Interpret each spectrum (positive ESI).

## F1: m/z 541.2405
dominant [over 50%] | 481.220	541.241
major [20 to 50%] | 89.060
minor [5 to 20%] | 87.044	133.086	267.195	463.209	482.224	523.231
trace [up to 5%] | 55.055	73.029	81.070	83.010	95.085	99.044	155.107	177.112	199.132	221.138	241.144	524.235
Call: Likely formula C28H38O9 ([M+Na]+, ion C28H38NaO9+). tR 269 s.
Annotated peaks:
  87.044 C4H7O2+
  89.060 C4H9O2+
  155.107 C9H15O2+
  177.112 C8H17O4+
  267.195 C16H27O3+
  463.209 C26H32NaO6+ (loss of C2H6O3)
  481.220 C26H34NaO7+ (loss of C2H4O2)
  523.231 C28H36NaO8+ (loss of H2O)
  541.241 C28H38NaO9+ (precursor)

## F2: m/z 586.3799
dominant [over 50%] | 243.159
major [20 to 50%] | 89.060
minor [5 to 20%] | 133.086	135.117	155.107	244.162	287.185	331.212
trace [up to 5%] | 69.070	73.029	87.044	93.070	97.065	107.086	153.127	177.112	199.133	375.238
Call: Likely formula C27H52O12 ([M+NH4]+, ion C27H56NO12+). tR 274 s.
Structure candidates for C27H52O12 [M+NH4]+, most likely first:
  O=C(CCCCCCCCCC(=O)OCCOCCOCCOCCO)OCCOCCOCCOCCO (in silico), p=0.15
  other, p=0.85
Annotated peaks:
  89.060 C4H9O2+
  135.117 C10H15+
  155.107 C9H15O2+
  199.133 C11H19O3+
  243.159 C13H23O4+
  287.185 C15H27O5+

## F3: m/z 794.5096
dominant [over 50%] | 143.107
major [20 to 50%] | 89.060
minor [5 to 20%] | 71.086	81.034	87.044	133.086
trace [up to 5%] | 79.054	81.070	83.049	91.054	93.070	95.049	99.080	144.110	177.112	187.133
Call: Likely formula C36H72O17 ([M+NH4]+, ion C36H76NO17+). tR 281 s.
Structure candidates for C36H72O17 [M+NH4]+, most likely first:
  CCCCCC(=O)OCCOCCOCCOCCOCCOCCOCCOCCOCCOCCOCCOCCOCCOCCOCCO (in silico), p=0.15
  CCC(C)(C)C(=O)OCCOCCOCCOCCOCCOCCOCCOCCOCCOCCOCCOCCOCCOCCOCCO, p=0.07
  other, p=0.78
Annotated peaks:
  71.086 C5H11+
  81.034 C5H5O+
  87.044 C4H7O2+
  89.060 C4H9O2+
  143.107 C8H15O2+

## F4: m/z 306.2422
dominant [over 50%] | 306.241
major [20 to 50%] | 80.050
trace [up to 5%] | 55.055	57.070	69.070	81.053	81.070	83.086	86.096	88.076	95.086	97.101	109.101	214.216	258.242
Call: Composition C19H32NO2+; not identified further. tR 283 s.
Annotated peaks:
  57.070 C4H9+
  69.070 C5H9+
  80.050 C5H6N+
  83.086 C6H11+
  97.101 C7H13+
  214.216 C13H28NO+ (loss of C6H4O)
  306.241 C19H32NO2+ (precursor)

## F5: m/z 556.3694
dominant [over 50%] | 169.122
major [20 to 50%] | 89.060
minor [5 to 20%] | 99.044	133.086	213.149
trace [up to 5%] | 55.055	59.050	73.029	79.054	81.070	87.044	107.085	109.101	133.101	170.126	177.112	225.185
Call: Likely formula C26H50O11 ([M+NH4]+, ion C26H54NO11+). tR 292 s.
Structure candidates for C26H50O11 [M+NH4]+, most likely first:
  C=CCCCCCC(=O)OCCOCCOCCOCCOCCOCCOCCOCCOCCO (in silico), p=0.10
  other, p=0.90
Annotated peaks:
  89.060 C4H9O2+
  99.044 C5H7O2+
  169.122 C10H17O2+
  213.149 C12H21O3+

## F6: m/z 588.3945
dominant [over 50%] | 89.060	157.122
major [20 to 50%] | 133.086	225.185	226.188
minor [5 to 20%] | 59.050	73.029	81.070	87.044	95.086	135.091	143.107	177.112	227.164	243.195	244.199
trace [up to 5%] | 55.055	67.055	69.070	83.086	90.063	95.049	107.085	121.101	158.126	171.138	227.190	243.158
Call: Likely formula C27H54O12 ([M+NH4]+, ion C27H58NO12+). tR 292 s.
Structure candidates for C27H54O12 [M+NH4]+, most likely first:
  CCCCCCC(=O)OCCOCCOCCOCCOCCOCCOCCOCCOCCOCCO, p=0.43
  other, p=0.57
Annotated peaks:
  59.050 C3H7O+
  69.070 C5H9+
  73.029 C3H5O2+
  81.070 C6H9+
  87.044 C4H7O2+
  89.060 C4H9O2+
  95.086 C7H11+
  143.107 C8H15O2+
  157.122 C9H17O2+
  177.112 C8H17O4+
  225.185 C14H25O2+
  227.164 C13H23O3+
  243.195 C14H27O3+

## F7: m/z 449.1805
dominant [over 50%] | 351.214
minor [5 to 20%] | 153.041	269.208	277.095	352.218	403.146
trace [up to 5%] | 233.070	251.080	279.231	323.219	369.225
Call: Likely formula C18H34O9S ([M+Na]+, ion C18H34NaO9S+). Class: Fatty Acyls. This ion alone may not settle the call. tR 306 s.
Annotated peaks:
  269.208 C14H30NaO3+
  351.214 C18H32NaO5+ (loss of H2O4S)

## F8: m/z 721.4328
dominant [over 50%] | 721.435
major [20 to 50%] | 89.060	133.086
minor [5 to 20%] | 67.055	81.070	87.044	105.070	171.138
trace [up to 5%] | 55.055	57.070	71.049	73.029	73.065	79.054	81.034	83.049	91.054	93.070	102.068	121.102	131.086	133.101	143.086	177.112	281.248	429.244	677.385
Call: Likely formula C34H66O14 ([M+Na]+, ion C34H66NaO14+). This ion alone may not settle the call. tR 306 s.
Annotated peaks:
  55.055 C4H7+
  57.070 C4H9+
  67.055 C5H7+
  71.049 C4H7O+
  73.029 C3H5O2+
  73.065 C4H9O+
  79.054 C6H7+
  81.034 C5H5O+
  81.070 C6H9+
  83.049 C5H7O+
  87.044 C4H7O2+
  89.060 C4H9O2+
  91.054 C7H7+
  93.070 C7H9+
  105.070 C8H9+
  121.102 C9H13+
  131.086 C10H11+
  143.086 C11H11+
  171.138 C10H19O2+
  177.112 C8H17O4+
  281.248 C18H33O2+
  429.244 C20H38NaO8+
  721.435 C34H66NaO14+ (precursor)

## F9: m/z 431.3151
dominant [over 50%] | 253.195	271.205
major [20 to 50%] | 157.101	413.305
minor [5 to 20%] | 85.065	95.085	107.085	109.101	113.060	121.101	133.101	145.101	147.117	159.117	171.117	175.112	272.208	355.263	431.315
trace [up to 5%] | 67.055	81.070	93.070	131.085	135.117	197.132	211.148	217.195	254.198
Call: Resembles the [M+H]+ spectrum of diosgenin (CC1CCC2(OC1)OC1CC3C4CC=C5CC(O)CCC5(C)C4CCC3(C)C1C2C, m/z 415.3207); the precursor differs by +O. That gives C27H42O4 ([M+H]+). Reads as an extra oxygen (hydroxylated or oxidized form). The scaffold is a hypothesis. tR 384 s.
Annotated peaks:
  81.070 C6H9+
  93.070 C7H9+
  95.085 C7H11+
  107.085 C8H11+
  109.101 C8H13+
  121.101 C9H13+
  131.085 C10H11+
  135.117 C10H15+
  145.101 C11H13+
  147.117 C11H15+
  157.101 C12H13+
  159.117 C12H15+
  171.117 C13H15+
  175.112 C12H15O+
  197.132 C15H17+
  211.148 C16H19+
  253.195 C19H25+
  271.205 C19H27O+
  431.315 C27H43O4+ (precursor)

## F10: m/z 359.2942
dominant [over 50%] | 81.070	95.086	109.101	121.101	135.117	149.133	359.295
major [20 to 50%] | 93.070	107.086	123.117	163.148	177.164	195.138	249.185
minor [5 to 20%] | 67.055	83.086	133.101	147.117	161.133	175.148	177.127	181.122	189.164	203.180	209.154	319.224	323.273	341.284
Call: Composition C24H39O2+; not identified further. tR 400 s.
Annotated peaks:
  67.055 C5H7+
  81.070 C6H9+
  83.086 C6H11+
  93.070 C7H9+
  95.086 C7H11+
  107.086 C8H11+
  109.101 C8H13+
  121.101 C9H13+
  123.117 C9H15+
  135.117 C10H15+
  147.117 C11H15+
  149.133 C11H17+
  161.133 C12H17+
  163.148 C12H19+
  175.148 C13H19+
  177.127 C12H17O+
  177.164 C13H21+
  181.122 C11H17O2+
  189.164 C14H21+
  195.138 C12H19O2+
  203.180 C15H23+
  209.154 C13H21O2+
  249.185 C16H25O2+
  323.273 C24H35+ (loss of 2 H2O)
  341.284 C24H37O+ (loss of H2O)
  359.295 C24H39O2+ (precursor)

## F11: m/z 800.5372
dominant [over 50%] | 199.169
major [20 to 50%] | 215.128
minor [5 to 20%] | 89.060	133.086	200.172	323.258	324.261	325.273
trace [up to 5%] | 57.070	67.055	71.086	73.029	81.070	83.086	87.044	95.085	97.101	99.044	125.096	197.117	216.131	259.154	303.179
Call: Likely formula C39H74O15 ([M+NH4]+, ion C39H78NO15+). Class: Fatty Acyls. tR 403 s.
Structure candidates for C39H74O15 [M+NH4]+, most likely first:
  CCCCCCCCCC(=O)OCCOCCOCCOCCOCCOCCOCCOCCOCCOCCOC(=O)CCCCCCCC(=O)O (in silico), p=0.10
  other, p=0.90
Annotated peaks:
  87.044 C4H7O2+
  89.060 C4H9O2+
  199.169 C12H23O2+
  215.128 C11H19O4+
  259.154 C13H23O5+
  323.258 C20H35O3+
  325.273 C20H37O3+

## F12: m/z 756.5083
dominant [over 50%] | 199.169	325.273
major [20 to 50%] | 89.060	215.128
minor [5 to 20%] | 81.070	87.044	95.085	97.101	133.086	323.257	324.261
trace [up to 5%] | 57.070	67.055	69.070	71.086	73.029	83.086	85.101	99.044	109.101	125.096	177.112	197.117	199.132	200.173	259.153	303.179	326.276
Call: Likely formula C37H70O14 ([M+NH4]+, ion C37H74NO14+). tR 405 s.
Annotated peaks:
  81.070 C6H9+
  83.086 C6H11+
  87.044 C4H7O2+
  89.060 C4H9O2+
  95.085 C7H11+
  97.101 C7H13+
  199.169 C12H23O2+
  215.128 C11H19O4+
  323.257 C20H35O3+
  325.273 C20H37O3+

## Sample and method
Sample origin: Homo sapiens
Mass spectrometer: Q Exactive
Study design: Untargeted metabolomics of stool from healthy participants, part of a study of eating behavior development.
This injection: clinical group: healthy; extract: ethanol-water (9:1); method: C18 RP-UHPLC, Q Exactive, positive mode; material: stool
Study: SEED Group - Eating behavior development in infants
MassIVE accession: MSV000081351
